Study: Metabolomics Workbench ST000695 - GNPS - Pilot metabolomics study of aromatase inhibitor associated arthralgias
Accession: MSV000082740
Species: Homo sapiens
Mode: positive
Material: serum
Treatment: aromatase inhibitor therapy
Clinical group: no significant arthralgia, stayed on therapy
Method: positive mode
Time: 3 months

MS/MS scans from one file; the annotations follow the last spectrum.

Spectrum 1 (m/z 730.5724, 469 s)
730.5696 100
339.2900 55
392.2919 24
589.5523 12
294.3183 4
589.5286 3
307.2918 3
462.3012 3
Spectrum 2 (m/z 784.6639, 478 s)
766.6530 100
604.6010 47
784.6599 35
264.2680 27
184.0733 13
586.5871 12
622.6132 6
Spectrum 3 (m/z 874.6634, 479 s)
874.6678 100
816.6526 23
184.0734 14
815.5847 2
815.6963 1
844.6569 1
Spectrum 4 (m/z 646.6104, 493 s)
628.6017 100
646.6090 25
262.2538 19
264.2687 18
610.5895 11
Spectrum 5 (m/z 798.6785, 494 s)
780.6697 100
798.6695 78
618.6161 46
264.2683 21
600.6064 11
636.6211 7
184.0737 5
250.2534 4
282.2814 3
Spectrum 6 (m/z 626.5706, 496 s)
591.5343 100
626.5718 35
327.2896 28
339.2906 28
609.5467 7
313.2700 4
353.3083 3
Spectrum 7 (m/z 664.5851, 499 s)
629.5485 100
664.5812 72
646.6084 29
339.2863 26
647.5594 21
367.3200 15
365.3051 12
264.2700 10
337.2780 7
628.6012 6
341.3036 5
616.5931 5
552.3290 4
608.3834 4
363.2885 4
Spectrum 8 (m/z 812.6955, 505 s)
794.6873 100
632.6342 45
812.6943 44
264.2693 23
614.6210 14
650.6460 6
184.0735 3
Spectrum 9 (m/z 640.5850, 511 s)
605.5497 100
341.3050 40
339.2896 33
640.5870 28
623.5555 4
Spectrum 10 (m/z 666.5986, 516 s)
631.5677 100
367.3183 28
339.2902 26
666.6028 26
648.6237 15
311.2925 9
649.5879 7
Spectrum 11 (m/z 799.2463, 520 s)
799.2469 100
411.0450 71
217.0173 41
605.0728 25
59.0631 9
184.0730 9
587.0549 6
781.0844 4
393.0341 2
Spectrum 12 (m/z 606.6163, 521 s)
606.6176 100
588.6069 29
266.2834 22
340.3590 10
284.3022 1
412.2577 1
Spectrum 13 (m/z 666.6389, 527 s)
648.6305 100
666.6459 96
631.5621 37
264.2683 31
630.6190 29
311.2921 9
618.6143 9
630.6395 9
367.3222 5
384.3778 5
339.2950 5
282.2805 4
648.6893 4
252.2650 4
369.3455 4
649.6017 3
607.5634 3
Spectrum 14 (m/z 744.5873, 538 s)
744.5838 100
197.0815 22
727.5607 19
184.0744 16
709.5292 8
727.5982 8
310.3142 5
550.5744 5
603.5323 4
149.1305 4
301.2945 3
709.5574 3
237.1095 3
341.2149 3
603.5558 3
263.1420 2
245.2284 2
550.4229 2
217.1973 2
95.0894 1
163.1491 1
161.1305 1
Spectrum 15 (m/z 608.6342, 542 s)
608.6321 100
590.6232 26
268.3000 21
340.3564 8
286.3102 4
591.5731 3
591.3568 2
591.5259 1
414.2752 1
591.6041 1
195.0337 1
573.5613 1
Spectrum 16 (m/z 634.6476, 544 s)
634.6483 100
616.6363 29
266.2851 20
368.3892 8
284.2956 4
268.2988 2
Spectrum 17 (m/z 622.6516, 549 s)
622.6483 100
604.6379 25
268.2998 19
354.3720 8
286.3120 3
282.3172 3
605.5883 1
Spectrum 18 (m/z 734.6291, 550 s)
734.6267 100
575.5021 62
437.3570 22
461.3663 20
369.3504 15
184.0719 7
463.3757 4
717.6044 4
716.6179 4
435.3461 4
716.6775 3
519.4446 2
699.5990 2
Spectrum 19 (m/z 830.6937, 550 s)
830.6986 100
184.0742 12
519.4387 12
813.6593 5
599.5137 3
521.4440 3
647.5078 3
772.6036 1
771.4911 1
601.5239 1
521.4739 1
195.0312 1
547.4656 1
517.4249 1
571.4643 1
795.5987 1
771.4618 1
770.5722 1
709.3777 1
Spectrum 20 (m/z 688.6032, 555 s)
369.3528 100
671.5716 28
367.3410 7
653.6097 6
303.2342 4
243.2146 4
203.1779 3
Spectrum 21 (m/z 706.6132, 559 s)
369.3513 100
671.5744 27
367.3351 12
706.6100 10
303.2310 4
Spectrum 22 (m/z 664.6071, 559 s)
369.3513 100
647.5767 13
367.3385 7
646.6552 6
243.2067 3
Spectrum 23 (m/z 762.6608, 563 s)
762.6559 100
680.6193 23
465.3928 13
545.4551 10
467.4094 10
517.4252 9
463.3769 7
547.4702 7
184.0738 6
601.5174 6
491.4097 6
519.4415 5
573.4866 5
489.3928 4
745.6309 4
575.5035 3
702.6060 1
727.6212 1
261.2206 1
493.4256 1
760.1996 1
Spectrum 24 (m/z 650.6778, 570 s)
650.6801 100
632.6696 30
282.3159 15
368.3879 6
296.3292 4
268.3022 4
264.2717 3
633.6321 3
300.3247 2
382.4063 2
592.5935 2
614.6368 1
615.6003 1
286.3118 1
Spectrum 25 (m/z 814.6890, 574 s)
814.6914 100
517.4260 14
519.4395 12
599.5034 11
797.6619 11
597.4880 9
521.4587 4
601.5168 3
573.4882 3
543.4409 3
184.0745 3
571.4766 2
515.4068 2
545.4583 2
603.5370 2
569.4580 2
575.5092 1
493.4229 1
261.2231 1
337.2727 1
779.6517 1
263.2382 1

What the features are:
1 (730.5724): [M+H]+ of C41H80NO7P. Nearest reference: PE O-36:2; the fit is partial. Compound class: ether phosphatidylethanolamine.
Peaks: 730.5696 C41H81NO7P+ precursor | 392.2919 C20H43NO4P+ | 339.2900 C21H39O3+ | 294.3183 C20H40N+
2 (784.6639): Likely formula C46H89NO8 ([M+H]+, ion C46H90NO8+). Likely class: Sphingolipids. (p = 1.00).
Peaks: 784.6599 C46H90NO8+ precursor | 766.6530 C46H88NO7+ (H2O lost) | 622.6132 C40H80NO3+ (C6H10O5 lost) | 604.6010 C40H78NO2+ (C6H12O6 lost) | 264.2680 C18H34N+ | 184.0733 C9H12O4+•
3 (874.6634): Level 3: PC O-44:7 | C52H92NO7P | [M+H]+.
Peaks: 874.6678 C52H93NO7P+ precursor | 184.0734 C5H15NO4P+
4 (646.6104): Likely formula C42H79NO3 ([M+H]+, ion C42H80NO3+). Likely class: Sphingolipids. (p = 0.99).
Peaks: 646.6090 C42H80NO3+ precursor | 628.6017 C42H78NO2+ (H2O lost) | 610.5895 C42H76NO+ (2 H2O lost) | 264.2687 C18H34N+ | 262.2538 C18H32N+
5 (798.6785): C47H92NO8+ fits the precursor and fragments; [M+H]+ of C47H91NO8. Structure not assigned.
Peaks: 780.6697 C47H90NO7+ (H2O lost) | 618.6161 C41H80NO2+ (C6H12O6 lost) | 600.6064 C41H78NO+ (C6H14O7 lost) | 264.2683 C18H34N+ | 250.2534 C17H32N+
6 (626.5706): [M+NH4]+ of DG 17:0_18:1, C38H72O5 (rule-based lipid annotation). Double-bond positions are not determined.
Peaks: 626.5718 C38H76NO5+ precursor | 609.5467 C38H73O5+ (NH3 lost) | 591.5343 C38H71O4+ (H2O + NH3 lost) | 339.2906 C21H39O3+ | 327.2896 C20H39O3+
7 (664.5851): C41H74O5, [M+NH4]+: DG 38:3 or an isomer (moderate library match). Belongs to diacylglycerol.
Peaks: 664.5812 C41H78NO5+ precursor | 647.5594 C41H75O5+ (NH3 lost) | 629.5485 C41H73O4+ (H2O + NH3 lost) | 367.3200 C23H43O3+ | 365.3051 C23H41O3+
8 (812.6955): Likely formula C48H93NO8 ([M+H]+, ion C48H94NO8+). Likely class: Sphingolipids.
Peaks: 812.6943 C48H94NO8+ precursor | 794.6873 C48H92NO7+ (H2O lost) | 650.6460 C42H84NO3+ (C6H10O5 lost) | 632.6342 C42H82NO2+ (C6H12O6 lost) | 614.6210 C42H80NO+ (C6H14O7 lost) | 264.2693 C18H34N+
9 (640.5850): Level 3: DG 18:0_18:1 | C39H74O5 | [M+NH4]+.
Peaks: 640.5870 C39H78NO5+ precursor | 605.5497 C39H73O4+ (H2O + NH3 lost) | 341.3050 C21H41O3+ | 339.2896 C21H39O3+
10 (666.5986): Head-group and chain ions give diacylglycerol: DG 18:1_20:1, C41H76O5, [M+NH4]+. Double-bond positions are not determined.
Peaks: 666.6028 C41H80NO5+ precursor | 631.5677 C41H75O4+ (H2O + NH3 lost) | 339.2902 C21H39O3+
11 (799.2463): Unassigned.
12 (606.6163): The ion is C40H80NO2+. Likely class: Sphingolipids.
Peaks: 606.6176 C40H80NO2+ precursor | 588.6069 C40H78NO+ (H2O lost) | 340.3590 C22H46NO+ | 266.2834 C18H36N+
13 (666.6389): [M+H]+ of Cer 42:1;O3, C42H83NO4. (p = 0.96).
Peaks: 666.6459 C42H84NO4+ precursor | 648.6305 C42H82NO3+ (H2O lost) | 630.6190 C42H80NO2+ (2 H2O lost) | 367.3222 C23H43O3+ | 264.2683 C18H34N+
14 (744.5873): ether phosphatidylcholine; PC O-34:2; C42H82NO7P; [M+H]+.
Peaks: 744.5838 C42H83NO7P+ precursor | 727.5607 C42H80O7P+ (NH3 lost) | 709.5574 C42H78O6P+ (H2O + NH3 lost) | 550.4229 C29H61NO6P+ (C13H22O lost) | 245.2284 C18H29+ | 197.0815 C10H13O4+ | 184.0744 C5H15NO4P+ | 163.1491 C12H19+
15 (608.6342): Likely formula C40H81NO2 ([M+H]+, ion C40H82NO2+). Likely class: Fatty Acyls. (p = 0.98).
Chance of each structure for C40H81NO2 [M+H]+: N-[(2S,3R)-3-hydroxyoctadecan-2-yl]docosanamide, CCCCCCCCCCCCCCCCCCCCCC(=O)NC(C)C(O)CCCCCCCCCCCCCCC 30% | CCCCCCCCCCCCCCCCCCCCCC(=O)NC(CO)CCCCCCCCCCCCCCCC (in silico) 5% | other 65%
Peaks: 608.6321 C40H82NO2+ precursor | 590.6232 C40H80NO+ (H2O lost) | 340.3564 C22H46NO+ | 286.3102 C18H40NO+ | 268.3000 C18H38N+
16 (634.6476): The ion is C42H84NO2+.
Peaks: 634.6483 C42H84NO2+ precursor | 616.6363 C42H82NO+ (H2O lost) | 368.3892 C24H50NO+ | 284.2956 C18H38NO+ | 268.2988 C18H38N+ | 266.2851 C18H36N+
17 (622.6516): Likely formula C41H83NO2 ([M+H]+, ion C41H84NO2+). Likely class: Fatty Acyls. (p = 0.98).
Chance of each structure for C41H83NO2 [M+H]+: CCCCCCCCCCCCCCCCCCCCCCC(=O)NC(C)C(O)CCCCCCCCCCCCCCC (in silico) 19% | other 81%
Peaks: 622.6483 C41H84NO2+ precursor | 604.6379 C41H82NO+ (H2O lost) | 354.3720 C23H48NO+ | 286.3120 C18H40NO+ | 282.3172 C19H40N+ | 268.2998 C18H38N+
18 (734.6291): [M+NH4]+ of TG 42:3, C45H80O6 (rule-based lipid annotation).
Peaks: 734.6267 C45H84NO6+ precursor | 717.6044 C45H81O6+ (NH3 lost) | 716.6179 C45H82NO5+ (H2O lost) | 575.5021 C37H67O4+ (C8H17NO2 lost) | 461.3663 C29H49O4+ | 435.3461 C27H47O4+ | 369.3504 C27H45+
19 (830.6937): [M+H]+ of PC O-40:1, C48H96NO7P (rule-based lipid annotation). Sum composition; the individual chains are not resolved.
Peaks: 830.6986 C48H97NO7P+ precursor | 184.0742 C5H15NO4P+
20 (688.6032): cholesteryl ester; CE 20:5; C47H74O2; [M+NH4]+.
Peaks: 369.3528 C27H45+ | 303.2342 C20H31O2+
21 (706.6132): [M+NH4]+ of CE 20:4;O, C47H76O3. (p = 0.99).
Peaks: 706.6100 C47H80NO3+ precursor | 671.5744 C47H75O2+ (H2O + NH3 lost) | 369.3513 C27H45+ | 367.3351 C27H43+
22 (664.6071): Likely formula C45H74O2 ([M+NH4]+, ion C45H78NO2+). Likely class: Steroids and steroid derivatives. (p = 0.98).
Peaks: 647.5767 C45H75O2+ (NH3 lost) | 369.3513 C27H45+ | 367.3385 C27H43+
23 (762.6608): Precursor ion composition C47H88NO6+; no structure assigned.
Peaks: 762.6559 C47H88NO6+ precursor | 745.6309 C47H85O6+ (NH3 lost) | 727.6212 C47H83O5+ (H2O + NH3 lost) | 702.6060 C44H80NO5+ (C3H8O lost) | 680.6193 C42H82NO5+ (C5H6O lost) | 601.5174 C39H69O4+ (C8H19NO2 lost) | 575.5035 C37H67O4+ (C10H21NO2 lost) | 573.4866 C37H65O4+ (C10H23NO2 lost) | 547.4702 C35H63O4+ | 545.4551 C35H61O4+ | 519.4415 C33H59O4+ | 517.4252 C33H57O4+ | 493.4256 C31H57O4+ | 491.4097 C31H55O4+ | 489.3928 C31H53O4+ | 467.4094 C29H55O4+ | 465.3928 C29H53O4+ | 463.3769 C29H51O4+ | 261.2206 C18H29O+ | 184.0738 C9H12O4+•
24 (650.6778): Likely formula C43H87NO2 ([M+H]+, ion C43H88NO2+). Likely class: Sphingolipids. (p = 0.93).
Chance of each structure for C43H87NO2 [M+H]+: CCCCCCCCCCCCCCCCCCCCCCCC(=O)NC(CC)C(O)CCCCCCCCCCCCCCC (in silico) 8% | CCCCCCCCCCCCCCCCCCCCCCCC(=O)NC(C)C(O)CCCCCCCCCCCCCCCC (in silico) 7% | other 85%
Peaks: 650.6801 C43H88NO2+ precursor | 632.6696 C43H86NO+ (H2O lost) | 382.4063 C25H52NO+ | 368.3879 C24H50NO+ | 300.3247 C19H42NO+ | 282.3159 C19H40N+ | 268.3022 C18H38N+
25 (814.6890): Lipid: TG 48:5 (C51H88O6, [M+NH4]+).
Peaks: 814.6914 C51H92NO6+ precursor | 797.6619 C51H89O6+ (NH3 lost) | 779.6517 C51H87O5+ (H2O + NH3 lost) | 603.5370 C39H71O4+ | 601.5168 C39H69O4+ | 599.5034 C39H67O4+ | 597.4880 C39H65O4+ | 573.4882 C37H65O4+ | 571.4766 C37H63O4+ | 569.4580 C37H61O4+ | 545.4583 C35H61O4+ | 543.4409 C35H59O4+ | 521.4587 C33H61O4+ | 519.4395 C33H59O4+ | 517.4260 C33H57O4+ | 493.4229 C31H57O4+ | 337.2727 C21H37O3+ | 263.2382 C18H31O+ | 261.2231 C18H29O+
